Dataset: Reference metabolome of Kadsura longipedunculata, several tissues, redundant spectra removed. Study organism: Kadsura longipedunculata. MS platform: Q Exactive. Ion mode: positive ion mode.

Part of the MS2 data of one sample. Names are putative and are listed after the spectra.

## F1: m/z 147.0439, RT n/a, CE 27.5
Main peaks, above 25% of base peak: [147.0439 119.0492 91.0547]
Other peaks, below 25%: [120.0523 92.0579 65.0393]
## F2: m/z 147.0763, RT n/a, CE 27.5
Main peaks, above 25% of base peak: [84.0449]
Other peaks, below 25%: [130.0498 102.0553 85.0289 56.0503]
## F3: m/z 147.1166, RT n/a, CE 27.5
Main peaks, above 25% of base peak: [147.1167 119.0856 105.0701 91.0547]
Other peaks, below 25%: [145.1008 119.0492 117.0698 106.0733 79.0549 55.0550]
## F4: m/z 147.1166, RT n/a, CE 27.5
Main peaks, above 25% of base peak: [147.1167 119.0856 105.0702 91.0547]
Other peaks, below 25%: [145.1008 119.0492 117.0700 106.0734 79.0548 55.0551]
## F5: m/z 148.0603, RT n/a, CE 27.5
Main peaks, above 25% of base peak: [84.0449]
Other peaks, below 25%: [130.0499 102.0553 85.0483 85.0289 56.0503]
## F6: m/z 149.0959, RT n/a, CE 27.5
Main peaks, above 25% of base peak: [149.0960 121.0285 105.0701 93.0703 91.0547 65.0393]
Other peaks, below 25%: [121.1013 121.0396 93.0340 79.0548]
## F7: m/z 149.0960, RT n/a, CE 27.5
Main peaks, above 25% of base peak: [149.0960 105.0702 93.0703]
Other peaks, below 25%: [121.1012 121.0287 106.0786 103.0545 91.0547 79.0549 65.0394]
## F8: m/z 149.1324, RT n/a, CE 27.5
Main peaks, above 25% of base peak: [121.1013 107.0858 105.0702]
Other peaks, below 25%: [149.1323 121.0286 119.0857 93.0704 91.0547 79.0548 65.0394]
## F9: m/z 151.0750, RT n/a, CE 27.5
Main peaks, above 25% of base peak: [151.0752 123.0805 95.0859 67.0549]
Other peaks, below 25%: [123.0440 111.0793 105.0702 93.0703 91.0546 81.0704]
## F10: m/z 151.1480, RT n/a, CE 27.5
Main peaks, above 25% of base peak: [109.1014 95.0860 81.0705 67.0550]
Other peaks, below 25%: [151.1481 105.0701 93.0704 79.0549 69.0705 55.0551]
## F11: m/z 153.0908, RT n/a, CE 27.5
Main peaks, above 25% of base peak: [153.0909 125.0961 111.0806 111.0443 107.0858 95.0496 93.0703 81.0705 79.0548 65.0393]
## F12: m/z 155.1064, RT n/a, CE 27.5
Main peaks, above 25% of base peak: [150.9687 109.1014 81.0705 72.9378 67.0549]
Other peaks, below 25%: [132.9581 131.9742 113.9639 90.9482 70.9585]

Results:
F1 (147.0439): Ion formula C9H7O2+; adduct and structure open. Estimated probability 1.00.
Peak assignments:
  65.0393 C5H5+ loss of C4H2O2
  91.0547 C7H7+ loss of C2O2
  119.0492 C8H7O+ loss of CO
  147.0439 C9H7O2+ precursor
F2 (147.0763): [M+H]+ of Glutamine (C5H10N2O3); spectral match. N=C(O)CCC(N)C(=O)O. Compound class: Organic acids and derivatives > Carboxylic acids and derivatives.
Peak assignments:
  56.0503 C3H6N+ loss of C2H5NO3
  84.0449 C4H6NO+ loss of CH5NO2
  85.0289 C4H5O2+ loss of CH6N2O
  102.0553 C4H8NO2+ loss of CH3NO
  130.0498 C5H8NO3+ loss of NH3
F3 (147.1166): Ion formula C11H15+; adduct and structure open.
Peak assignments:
  55.0550 C4H7+ loss of C7H8
  79.0549 C6H7+ loss of C5H8
  91.0547 C7H7+ loss of C4H8
  105.0701 C8H9+ loss of C3H6
  117.0698 C9H9+ loss of C2H6
  119.0856 C9H11+ loss of C2H4
  147.1167 C11H15+ precursor
F4 (147.1166): Ion formula C11H15+; adduct and structure open. Estimated probability 1.00.
Peak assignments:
  55.0551 C4H7+ loss of C7H8
  79.0548 C6H7+ loss of C5H8
  91.0547 C7H7+ loss of C4H8
  105.0702 C8H9+ loss of C3H6
  117.0700 C9H9+ loss of C2H6
  119.0856 C9H11+ loss of C2H4
  147.1167 C11H15+ precursor
F5 (148.0603): glutamic acid, C5H9NO4, [M+H]+, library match (level 2). SMILES NC(CCC(=O)O)C(=O)O. Belongs to Carboxylic acids and derivatives.
Peak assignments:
  56.0503 C3H6N+ loss of C2H4O4
  84.0449 C4H6NO+ loss of CH2O2 + H2O
  85.0289 C4H5O2+ loss of CH5NO2
  102.0553 C4H8NO2+ loss of CH2O2
  130.0499 C5H8NO3+ loss of H2O
F6 (149.0959): Ion formula C10H13O+; adduct and structure open. Estimated probability 1.00.
Peak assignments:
  65.0393 C5H5+ loss of C5H8O
  79.0548 C6H7+ loss of C4H6O
  91.0547 C7H7+ loss of C3H6O
  93.0340 C6H5O+ loss of C4H8
  93.0703 C7H9+ loss of C3H4O
  105.0701 C8H9+ loss of C2H4O
  121.1013 C9H13+ loss of CO
  149.0960 C10H13O+ precursor
F7 (149.0960): Ion formula C10H13O+; adduct and structure open.
Peak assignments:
  65.0394 C5H5+ loss of C5H8O
  79.0549 C6H7+ loss of C4H6O
  91.0547 C7H7+ loss of C3H6O
  93.0703 C7H9+ loss of C3H4O
  103.0545 C8H7+ loss of C2H6O
  105.0702 C8H9+ loss of C2H4O
  106.0786 C8H10+•
  121.1012 C9H13+ loss of CO
  149.0960 C10H13O+ precursor
F8 (149.1324): Ion formula C11H17+; adduct and structure open.
Peak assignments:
  65.0394 C5H5+ loss of C6H12
  79.0548 C6H7+ loss of C5H10
  91.0547 C7H7+ loss of C4H10
  93.0704 C7H9+ loss of C4H8
  105.0702 C8H9+ loss of C3H8
  107.0858 C8H11+ loss of C3H6
  119.0857 C9H11+ loss of C2H6
  121.1013 C9H13+ loss of C2H4
  149.1323 C11H17+ precursor
F9 (151.0750): Ion formula C9H11O2+; adduct and structure open. Estimated probability 1.00.
Peak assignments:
  67.0549 C5H7+ loss of C4H4O2
  81.0704 C6H9+ loss of C3H2O2
  91.0546 C7H7+ loss of C2H4O2
  93.0703 C7H9+ loss of C2H2O2
  95.0859 C7H11+ loss of C2O2
  105.0702 C8H9+ loss of CH2O2
  123.0440 C7H7O2+ loss of C2H4
  123.0805 C8H11O+ loss of CO
  151.0752 C9H11O2+ precursor
F10 (151.1480): Ion formula C11H19+; adduct and structure open.
Peak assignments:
  55.0551 C4H7+ loss of C7H12
  67.0550 C5H7+ loss of C6H12
  69.0705 C5H9+ loss of C6H10
  79.0549 C6H7+ loss of C5H12
  81.0705 C6H9+ loss of C5H10
  93.0704 C7H9+ loss of C4H10
  95.0860 C7H11+ loss of C4H8
  109.1014 C8H13+ loss of C3H6
  151.1481 C11H19+ precursor
F11 (153.0908): Ion formula C9H13O2+; adduct and structure open.
Peak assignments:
  65.0393 C5H5+ loss of C4H8O2
  79.0548 C6H7+ loss of C3H6O2
  81.0705 C6H9+ loss of C3H4O2
  93.0703 C7H9+ loss of C2H4O2
  95.0496 C6H7O+ loss of C3H6O
  107.0858 C8H11+ loss of CH2O2
  111.0443 C6H7O2+ loss of C3H6
  111.0806 C7H11O+ loss of C2H2O
  125.0961 C8H13O+ loss of CO
  153.0909 C9H13O2+ precursor
F12 (155.1064): Ion formula C9H15O2+; adduct and structure open.
Candidates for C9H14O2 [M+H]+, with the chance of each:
  Boschnialactone, CC1CCC2CC(=O)OCC12: 5%
  other: 95%
Peak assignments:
  67.0549 C5H7+ loss of C4H8O2
  81.0705 C6H9+ loss of C3H6O2
  109.1014 C8H13+ loss of CH2O2
